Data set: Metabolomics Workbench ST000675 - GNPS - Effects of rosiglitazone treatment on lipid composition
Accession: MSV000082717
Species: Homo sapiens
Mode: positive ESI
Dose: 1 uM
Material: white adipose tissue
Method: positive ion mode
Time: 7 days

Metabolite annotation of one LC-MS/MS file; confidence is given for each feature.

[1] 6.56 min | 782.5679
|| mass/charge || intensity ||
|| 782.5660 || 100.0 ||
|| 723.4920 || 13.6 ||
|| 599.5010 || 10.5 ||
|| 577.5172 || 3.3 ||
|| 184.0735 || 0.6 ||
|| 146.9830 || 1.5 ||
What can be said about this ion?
Lipid PC 34:1 (C42H82NO8P, [M+Na]+); chains and positions are not fixed.

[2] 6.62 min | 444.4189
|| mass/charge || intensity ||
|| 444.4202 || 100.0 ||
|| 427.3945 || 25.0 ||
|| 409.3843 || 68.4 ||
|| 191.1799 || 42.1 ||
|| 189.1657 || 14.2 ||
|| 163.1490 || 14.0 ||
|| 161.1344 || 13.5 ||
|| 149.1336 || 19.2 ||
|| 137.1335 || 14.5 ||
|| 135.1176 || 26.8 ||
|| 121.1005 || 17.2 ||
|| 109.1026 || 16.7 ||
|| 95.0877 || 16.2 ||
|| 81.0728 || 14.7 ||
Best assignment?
C30H54NO+; most likely C30H50O as [M+NH4]+. No structure assigned.

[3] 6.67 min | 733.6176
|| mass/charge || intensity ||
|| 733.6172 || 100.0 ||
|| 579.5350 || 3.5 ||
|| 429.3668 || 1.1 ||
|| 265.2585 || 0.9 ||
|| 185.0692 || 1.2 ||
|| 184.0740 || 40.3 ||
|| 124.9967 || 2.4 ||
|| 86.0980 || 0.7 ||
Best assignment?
[M+H]+ of SM 36:0;O2, C41H85N2O6P (rule-based lipid annotation).

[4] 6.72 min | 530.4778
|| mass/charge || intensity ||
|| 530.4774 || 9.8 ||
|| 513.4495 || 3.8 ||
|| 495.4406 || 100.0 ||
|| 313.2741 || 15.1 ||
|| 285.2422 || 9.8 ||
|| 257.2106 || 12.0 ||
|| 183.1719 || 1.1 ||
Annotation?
Best ion formula, uncertain: C31H64NO5+.

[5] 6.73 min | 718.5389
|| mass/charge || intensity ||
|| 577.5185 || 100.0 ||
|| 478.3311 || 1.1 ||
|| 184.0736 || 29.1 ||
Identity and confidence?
Composition C39H77NO8P+; not identified further.

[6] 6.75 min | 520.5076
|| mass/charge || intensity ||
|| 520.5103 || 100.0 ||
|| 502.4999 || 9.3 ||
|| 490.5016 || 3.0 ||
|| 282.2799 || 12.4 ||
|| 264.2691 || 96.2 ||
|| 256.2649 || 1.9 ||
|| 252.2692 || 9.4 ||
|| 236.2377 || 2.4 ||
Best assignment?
Composition C34H66NO2+; not identified further. Class: Sphingolipids.

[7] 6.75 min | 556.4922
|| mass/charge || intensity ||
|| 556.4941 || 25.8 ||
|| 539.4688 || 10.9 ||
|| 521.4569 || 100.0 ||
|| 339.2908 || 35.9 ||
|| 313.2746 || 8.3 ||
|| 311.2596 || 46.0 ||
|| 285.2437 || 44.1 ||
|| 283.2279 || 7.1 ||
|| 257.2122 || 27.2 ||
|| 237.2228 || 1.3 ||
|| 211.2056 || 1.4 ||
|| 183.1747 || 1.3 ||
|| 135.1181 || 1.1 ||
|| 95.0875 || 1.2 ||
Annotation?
Fragments are those of a diacylglycerol. Mass fits DG 30:1, C33H62O5, as [M+NH4]+. Sum composition; the individual chains are not resolved.

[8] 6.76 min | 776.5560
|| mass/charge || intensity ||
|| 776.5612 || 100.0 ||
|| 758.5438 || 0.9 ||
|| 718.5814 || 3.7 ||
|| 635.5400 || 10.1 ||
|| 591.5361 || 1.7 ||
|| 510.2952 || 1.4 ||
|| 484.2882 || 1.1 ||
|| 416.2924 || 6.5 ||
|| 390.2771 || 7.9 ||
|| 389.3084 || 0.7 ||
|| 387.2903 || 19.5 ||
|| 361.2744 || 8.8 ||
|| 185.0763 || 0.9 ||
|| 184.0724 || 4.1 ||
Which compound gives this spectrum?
Composition C45H79NO7P+; not identified further.

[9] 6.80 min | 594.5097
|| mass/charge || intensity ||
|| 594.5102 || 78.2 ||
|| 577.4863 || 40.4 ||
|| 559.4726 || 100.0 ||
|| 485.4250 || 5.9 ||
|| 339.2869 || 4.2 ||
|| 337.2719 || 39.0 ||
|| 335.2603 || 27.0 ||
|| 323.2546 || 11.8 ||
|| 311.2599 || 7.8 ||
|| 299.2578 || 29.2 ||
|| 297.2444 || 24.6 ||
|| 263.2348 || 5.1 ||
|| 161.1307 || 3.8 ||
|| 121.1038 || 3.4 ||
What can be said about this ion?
Fragments are those of a diacylglycerol. Mass fits DG 33:3, C36H64O5, as [M+NH4]+.

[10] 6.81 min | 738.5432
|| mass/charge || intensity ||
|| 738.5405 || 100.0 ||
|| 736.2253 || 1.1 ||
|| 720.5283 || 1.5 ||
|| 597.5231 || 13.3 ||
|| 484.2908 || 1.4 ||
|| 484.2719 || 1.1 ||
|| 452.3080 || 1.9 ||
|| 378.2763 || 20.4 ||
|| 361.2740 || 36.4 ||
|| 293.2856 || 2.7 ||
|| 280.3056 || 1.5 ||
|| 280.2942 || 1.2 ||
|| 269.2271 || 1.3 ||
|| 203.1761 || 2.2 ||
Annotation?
C42H77NO7P+; most likely C42H76NO7P as [M+H]+. No structure assigned.

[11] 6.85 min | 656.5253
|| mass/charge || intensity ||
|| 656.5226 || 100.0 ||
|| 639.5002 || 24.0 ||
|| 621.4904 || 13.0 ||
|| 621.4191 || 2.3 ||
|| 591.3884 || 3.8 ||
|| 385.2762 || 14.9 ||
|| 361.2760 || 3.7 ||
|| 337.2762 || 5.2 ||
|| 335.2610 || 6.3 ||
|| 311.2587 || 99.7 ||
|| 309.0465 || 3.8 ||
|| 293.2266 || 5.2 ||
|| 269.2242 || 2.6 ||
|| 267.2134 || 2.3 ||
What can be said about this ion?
Fragments are those of a diacylglycerol. Mass fits DG 16:1_22:6, C41H66O5, as [M+NH4]+.

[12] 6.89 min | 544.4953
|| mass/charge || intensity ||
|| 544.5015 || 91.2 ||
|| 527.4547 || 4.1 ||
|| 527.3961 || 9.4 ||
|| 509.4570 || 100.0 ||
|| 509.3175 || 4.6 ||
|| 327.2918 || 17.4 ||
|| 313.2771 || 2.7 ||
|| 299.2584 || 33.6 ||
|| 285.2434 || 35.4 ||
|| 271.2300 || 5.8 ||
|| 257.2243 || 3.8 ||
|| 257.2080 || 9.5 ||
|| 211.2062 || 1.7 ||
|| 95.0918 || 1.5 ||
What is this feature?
[M+NH4]+ of DG 29:0, C32H62O5 (rule-based lipid annotation).

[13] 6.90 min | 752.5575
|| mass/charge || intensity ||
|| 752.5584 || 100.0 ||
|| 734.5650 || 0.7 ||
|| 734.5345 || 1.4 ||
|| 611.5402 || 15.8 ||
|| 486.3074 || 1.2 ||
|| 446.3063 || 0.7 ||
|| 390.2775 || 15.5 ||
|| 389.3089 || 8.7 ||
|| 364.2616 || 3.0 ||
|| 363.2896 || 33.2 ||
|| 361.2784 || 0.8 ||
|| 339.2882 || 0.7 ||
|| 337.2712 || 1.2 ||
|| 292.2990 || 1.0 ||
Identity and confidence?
C43H79NO7P+; most likely C43H78NO7P as [M+H]+. No structure assigned.

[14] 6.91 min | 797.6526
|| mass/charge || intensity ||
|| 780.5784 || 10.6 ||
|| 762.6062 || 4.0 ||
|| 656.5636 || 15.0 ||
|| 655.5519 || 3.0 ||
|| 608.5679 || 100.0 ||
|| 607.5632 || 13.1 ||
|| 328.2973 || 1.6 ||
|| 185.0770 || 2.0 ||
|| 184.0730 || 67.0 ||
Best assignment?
Level 4: C46H90N2O6P+.

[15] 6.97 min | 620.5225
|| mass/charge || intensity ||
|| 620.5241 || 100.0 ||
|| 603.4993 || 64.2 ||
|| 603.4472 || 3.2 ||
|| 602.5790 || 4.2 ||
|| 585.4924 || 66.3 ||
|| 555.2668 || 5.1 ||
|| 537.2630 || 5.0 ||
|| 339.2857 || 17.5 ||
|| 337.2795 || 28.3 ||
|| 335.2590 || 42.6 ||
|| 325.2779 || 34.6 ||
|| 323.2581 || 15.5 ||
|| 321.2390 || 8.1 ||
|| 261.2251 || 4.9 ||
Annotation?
Composition C38H70NO5+; not identified further. Class: Glycerolipids.

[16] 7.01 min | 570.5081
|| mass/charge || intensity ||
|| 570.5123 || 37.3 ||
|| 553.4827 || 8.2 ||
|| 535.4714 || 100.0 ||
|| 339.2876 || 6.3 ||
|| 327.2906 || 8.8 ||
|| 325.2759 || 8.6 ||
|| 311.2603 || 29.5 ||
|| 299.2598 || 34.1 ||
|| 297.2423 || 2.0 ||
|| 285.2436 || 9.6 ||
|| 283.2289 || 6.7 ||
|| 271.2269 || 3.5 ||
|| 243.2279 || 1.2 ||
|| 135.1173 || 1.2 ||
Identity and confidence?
diacylglycerol; DG 15:0_16:1; C34H64O5; [M+NH4]+. Double-bond positions are not determined.

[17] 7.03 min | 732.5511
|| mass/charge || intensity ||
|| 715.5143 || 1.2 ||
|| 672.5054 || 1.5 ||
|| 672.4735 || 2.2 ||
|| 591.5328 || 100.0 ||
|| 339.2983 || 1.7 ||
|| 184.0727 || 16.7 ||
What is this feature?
Composition C40H79NO8P+; not identified further.

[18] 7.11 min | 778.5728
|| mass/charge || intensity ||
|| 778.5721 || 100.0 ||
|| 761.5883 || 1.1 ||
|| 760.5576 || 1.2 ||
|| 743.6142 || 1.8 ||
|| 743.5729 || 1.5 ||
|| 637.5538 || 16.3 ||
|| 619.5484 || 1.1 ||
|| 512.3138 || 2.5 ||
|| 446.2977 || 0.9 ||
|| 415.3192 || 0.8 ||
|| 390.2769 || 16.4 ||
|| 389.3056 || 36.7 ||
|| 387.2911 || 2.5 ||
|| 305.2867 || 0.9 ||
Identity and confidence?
C45H81NO7P+; most likely C45H80NO7P as [M+H]+. No structure assigned.

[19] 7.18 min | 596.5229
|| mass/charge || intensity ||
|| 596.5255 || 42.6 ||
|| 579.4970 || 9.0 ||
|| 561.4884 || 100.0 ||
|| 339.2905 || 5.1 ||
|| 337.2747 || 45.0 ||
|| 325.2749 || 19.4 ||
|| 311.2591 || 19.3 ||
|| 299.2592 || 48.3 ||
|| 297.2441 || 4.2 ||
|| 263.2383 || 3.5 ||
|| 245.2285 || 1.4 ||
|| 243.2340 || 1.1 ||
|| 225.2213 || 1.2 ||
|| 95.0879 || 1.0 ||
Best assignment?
diacylglycerol; DG 33:2; C36H66O5; [M+NH4]+.

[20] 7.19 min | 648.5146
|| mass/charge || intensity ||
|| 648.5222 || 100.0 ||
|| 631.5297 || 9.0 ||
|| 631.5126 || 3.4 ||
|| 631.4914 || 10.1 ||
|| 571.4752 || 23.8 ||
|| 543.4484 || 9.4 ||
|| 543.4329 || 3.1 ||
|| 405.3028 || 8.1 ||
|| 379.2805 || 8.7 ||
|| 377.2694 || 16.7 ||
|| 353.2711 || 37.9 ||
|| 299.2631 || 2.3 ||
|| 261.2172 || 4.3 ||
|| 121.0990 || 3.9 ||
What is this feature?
Composition C39H70NO6+; not identified further. Class: Glycerolipids.

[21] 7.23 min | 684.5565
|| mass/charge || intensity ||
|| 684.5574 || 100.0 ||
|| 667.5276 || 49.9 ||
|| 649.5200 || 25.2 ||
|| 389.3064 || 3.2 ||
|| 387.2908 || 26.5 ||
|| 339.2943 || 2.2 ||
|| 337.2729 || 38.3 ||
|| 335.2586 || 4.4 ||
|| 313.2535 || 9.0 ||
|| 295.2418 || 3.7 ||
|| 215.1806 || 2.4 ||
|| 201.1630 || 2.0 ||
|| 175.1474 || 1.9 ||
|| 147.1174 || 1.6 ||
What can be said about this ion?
Level 3: DG 18:2_22:5 | C43H70O5 | [M+NH4]+. Chain lengths come from the fragments; sn-positions and double-bond positions are open.

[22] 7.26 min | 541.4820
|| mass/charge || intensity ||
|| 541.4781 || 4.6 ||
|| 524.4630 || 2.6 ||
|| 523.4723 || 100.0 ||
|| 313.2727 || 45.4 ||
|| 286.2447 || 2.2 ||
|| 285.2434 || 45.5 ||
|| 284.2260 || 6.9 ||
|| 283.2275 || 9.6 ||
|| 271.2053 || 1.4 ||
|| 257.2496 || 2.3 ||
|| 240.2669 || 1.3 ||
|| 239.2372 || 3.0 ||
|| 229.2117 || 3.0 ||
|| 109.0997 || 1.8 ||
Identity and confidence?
C33H65O5+; most likely C33H64O5 as [M+H]+. No structure assigned.

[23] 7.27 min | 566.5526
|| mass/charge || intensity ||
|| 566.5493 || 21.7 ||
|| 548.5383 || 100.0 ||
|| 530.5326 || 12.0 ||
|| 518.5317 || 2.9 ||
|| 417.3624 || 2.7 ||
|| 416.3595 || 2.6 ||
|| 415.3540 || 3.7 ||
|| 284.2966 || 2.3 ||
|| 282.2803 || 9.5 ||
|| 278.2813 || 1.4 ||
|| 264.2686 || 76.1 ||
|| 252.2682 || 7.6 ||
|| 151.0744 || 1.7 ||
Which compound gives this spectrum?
Fragments are those of a ceramide. Mass fits Cer 18:1;O2/18:0, C36H71NO3, as [M+H]+.

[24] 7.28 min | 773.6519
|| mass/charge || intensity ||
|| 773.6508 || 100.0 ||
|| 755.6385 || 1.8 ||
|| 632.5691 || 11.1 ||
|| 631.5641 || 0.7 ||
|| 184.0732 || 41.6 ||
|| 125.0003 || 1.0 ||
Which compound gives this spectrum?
Lipid: SM 39:1;O2 (C44H89N2O6P, [M+H]+).

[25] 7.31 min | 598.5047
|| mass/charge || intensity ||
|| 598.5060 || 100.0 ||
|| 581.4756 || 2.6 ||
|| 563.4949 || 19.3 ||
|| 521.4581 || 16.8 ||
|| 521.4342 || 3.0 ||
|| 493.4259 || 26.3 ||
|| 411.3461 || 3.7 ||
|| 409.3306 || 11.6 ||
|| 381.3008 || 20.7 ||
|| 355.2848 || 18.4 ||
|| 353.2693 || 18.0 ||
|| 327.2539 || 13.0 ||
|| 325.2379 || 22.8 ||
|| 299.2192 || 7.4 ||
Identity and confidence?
Composition C35H68NO6+; not identified further.

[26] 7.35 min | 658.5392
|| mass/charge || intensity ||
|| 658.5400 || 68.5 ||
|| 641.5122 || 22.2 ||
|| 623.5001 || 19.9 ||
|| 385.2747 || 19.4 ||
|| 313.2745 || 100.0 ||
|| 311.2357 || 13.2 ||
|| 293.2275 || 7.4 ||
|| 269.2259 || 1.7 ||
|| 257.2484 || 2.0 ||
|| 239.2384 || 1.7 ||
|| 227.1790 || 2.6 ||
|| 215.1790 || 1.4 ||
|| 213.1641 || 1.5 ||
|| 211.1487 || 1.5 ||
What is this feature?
Lipid: DG 16:0_22:6 (C41H68O5, [M+NH4]+). Double-bond positions are not determined.

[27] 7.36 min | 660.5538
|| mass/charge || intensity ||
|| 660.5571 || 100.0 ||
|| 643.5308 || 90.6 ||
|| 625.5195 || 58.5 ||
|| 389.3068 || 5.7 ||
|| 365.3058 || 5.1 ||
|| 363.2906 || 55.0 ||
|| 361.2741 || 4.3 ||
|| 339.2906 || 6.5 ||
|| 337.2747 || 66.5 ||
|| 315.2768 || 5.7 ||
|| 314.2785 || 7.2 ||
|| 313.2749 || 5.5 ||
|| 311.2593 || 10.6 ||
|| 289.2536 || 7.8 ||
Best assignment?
DG 18:2_20:3, C41H70O5, [M+NH4]+; diacylglycerol by its class-specific fragments.

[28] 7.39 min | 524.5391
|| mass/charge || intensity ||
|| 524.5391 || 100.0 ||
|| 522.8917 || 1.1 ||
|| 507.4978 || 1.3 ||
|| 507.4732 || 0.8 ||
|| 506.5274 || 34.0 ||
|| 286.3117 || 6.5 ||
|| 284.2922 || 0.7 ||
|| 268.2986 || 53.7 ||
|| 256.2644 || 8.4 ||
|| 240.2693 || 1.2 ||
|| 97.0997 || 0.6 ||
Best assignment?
C34H70NO2+; most likely C34H69NO2 as [M+H]+. No structure assigned.
Ranked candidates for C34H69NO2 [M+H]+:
  N-[(2S,3R)-3-hydroxyoctadecan-2-yl]hexadecanamide, CCCCCCCCCCCCCCCC(=O)NC(C)C(O)CCCCCCCCCCCCCCC, p=0.30
  something else, p=0.70

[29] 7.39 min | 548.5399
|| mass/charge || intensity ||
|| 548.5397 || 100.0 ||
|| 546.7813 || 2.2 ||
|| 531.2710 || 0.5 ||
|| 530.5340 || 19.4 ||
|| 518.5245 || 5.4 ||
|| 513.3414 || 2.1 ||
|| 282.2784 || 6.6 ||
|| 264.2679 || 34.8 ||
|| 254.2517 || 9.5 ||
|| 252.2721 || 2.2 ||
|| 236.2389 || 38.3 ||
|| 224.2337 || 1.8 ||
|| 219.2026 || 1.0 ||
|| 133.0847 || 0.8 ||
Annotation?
Fragments are those of a ceramide. Mass fits Cer 36:1;O2, C36H71NO3, as [M+H-H2O]+.

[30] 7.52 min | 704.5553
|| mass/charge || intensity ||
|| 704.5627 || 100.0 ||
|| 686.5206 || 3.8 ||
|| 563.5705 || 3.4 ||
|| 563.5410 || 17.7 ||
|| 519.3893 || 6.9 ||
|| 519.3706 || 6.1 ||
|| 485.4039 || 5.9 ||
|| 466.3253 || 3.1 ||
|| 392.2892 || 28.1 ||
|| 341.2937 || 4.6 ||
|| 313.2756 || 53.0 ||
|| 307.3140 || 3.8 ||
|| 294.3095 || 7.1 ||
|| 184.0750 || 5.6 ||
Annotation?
Composition C39H79NO7P+; not identified further.

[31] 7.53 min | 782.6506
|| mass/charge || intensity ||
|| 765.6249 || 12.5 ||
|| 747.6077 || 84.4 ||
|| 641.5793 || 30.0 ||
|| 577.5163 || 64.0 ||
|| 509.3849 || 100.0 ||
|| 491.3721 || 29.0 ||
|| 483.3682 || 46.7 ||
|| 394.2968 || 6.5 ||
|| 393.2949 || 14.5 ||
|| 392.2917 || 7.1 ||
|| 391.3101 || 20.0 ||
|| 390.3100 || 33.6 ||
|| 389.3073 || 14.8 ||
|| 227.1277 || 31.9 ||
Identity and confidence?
Composition C46H88NO8+; not identified further.

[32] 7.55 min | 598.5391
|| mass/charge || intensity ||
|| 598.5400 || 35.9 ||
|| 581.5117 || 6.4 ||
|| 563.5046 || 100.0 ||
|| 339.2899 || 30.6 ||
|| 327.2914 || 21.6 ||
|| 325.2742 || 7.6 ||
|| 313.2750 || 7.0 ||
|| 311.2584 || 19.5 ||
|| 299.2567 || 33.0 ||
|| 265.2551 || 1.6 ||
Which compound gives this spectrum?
DG 33:1, C36H68O5, [M+NH4]+; diacylglycerol by its class-specific fragments.

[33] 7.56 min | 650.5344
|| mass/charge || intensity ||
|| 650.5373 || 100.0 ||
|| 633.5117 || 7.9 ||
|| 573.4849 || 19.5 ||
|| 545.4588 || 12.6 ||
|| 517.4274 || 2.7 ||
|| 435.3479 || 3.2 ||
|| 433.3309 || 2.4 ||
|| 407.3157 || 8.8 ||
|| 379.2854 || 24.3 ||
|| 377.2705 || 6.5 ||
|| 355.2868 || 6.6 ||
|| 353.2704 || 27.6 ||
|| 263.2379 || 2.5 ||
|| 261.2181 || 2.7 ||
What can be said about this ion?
C39H72NO6+; most likely C39H68O6 as [M+NH4]+. No structure assigned.
